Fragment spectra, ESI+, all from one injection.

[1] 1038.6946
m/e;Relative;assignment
340.259;0.134;C14H30N9O+
368.254;0.621;C15H30N9O2+
369.257;0.132;
453.307;1.000;
454.312;0.271;
510.329;0.143;
567.351;0.471;
568.354;0.171;
666.421;0.467;
667.423;0.194;
751.474;0.458;
752.478;0.177;
808.496;0.224;
921.577;0.134;
Ion C50H92N11O12+, likely [M+H]+ of C50H91N11O12; structure open. Class: Polypeptides. Elutes at 376 s.
Possible structures for C50H91N11O12 [M+H]+ (probability): CCCCCCCC(=O)NC(C)(C)C(=O)NCC(=O)NC(C(=O)NC(C)(C)C(=O)NCC(=O)NCC(=O)NC(C(=O)NC(C)(C)C(=O)NCC(=O)NC(C(=O)NC(CO)CC(C)C)C(C)CC)C(C)C)C(C)C (0.48); not listed (0.52)

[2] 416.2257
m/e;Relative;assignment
99.055;0.035;
115.042;0.061;
123.121;0.156;
145.052;0.042;
159.067;0.403;C7H11O4+
176.098;0.031;
202.109;0.185;C9H16NO4+
203.109;0.032;
216.125;1.000;C10H18NO4+
217.128;0.094;
228.123;0.040;
242.140;0.055;C12H20NO4+ loss of C8H14O4
331.208;0.032;
416.223;0.219;
Ion C20H34NO8+, likely [M+H]+ of C20H33NO8; structure open. Elutes at 170 s.
Possible structures for C20H33NO8 [M+H]+ (probability): COC(=O)CCC(=O)OCCN1C(C)(C)CC(OC(=O)CCC(=O)O)CC1(C)C (in silico) (0.17); not listed (0.83)

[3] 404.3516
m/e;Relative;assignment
123.048;0.065;
131.053;0.175;
137.063;0.090;
145.068;0.164;
149.063;1.000;
150.066;0.076;
151.078;0.447;
159.083;0.151;
163.078;0.538;
164.080;0.049;
177.093;0.235;C11H13O2+
191.107;0.050;
387.325;0.133;
404.352;0.194;C26H46NO2+ (precursor)
Formula only (level 4): ion C26H46NO2+; adduct uncertain. Elutes at 396 s.

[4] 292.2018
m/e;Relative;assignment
102.099;0.130;
123.123;0.144;
126.058;0.163;
136.069;0.127;
145.053;0.128;C9H7NO+•
190.137;0.088;
191.118;0.089;C11H15N2O+ loss of C5H11NO
202.110;0.203;
208.146;0.259;C11H18N3O+ loss of C5H8O
209.130;0.740;C11H17N2O2+ loss of C5H9N
210.133;0.129;
218.130;0.482;C12H16N3O+ loss of C4H10O
219.134;0.090;
292.202;1.000;C16H26N3O2+ (precursor)
Ion C16H26N3O2+, likely [M+H]+ of C16H25N3O2; structure open. Class: Organonitrogen compounds. Elutes at 219 s.
Possible structures for C16H25N3O2 [M+H]+ (probability): Cc1cc(NC(=O)C(C)(C)C)ncc1NC(=O)C(C)(C)C (0.15); Cc1cnc(NC(=O)C(C)(C)C)cc1NC(=O)C(C)(C)C (in silico) (0.04); not listed (0.81)

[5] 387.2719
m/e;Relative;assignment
178.123;0.209;C11H16NO+
196.131;0.039;
205.133;1.000;C10H18N2NaO+ loss of C10H18N2O
206.137;0.101;
The ion is C20H36N4NaO2+. Elutes at 209 s.

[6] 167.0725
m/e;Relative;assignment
95.055;0.402;
96.058;0.072;
111.049;0.107;
121.010;0.023;
121.033;1.000;C4H9O2S+ loss of C2H6O
122.037;0.153;
139.042;0.027;
149.063;0.106;
150.062;0.022;
The ion is C6H15O3S+. This ion alone may not settle the call. Elutes at 322 s.

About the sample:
Organism: Trachymyrmex septentrionalis
Instrument: impact
Sample metadata: extract: dichloromethane-methanol 2:1; treatment: control (PBS); material: ant
Data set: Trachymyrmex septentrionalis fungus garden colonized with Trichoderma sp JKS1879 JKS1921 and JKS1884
Keywords: Fungus garden, Trichoderma
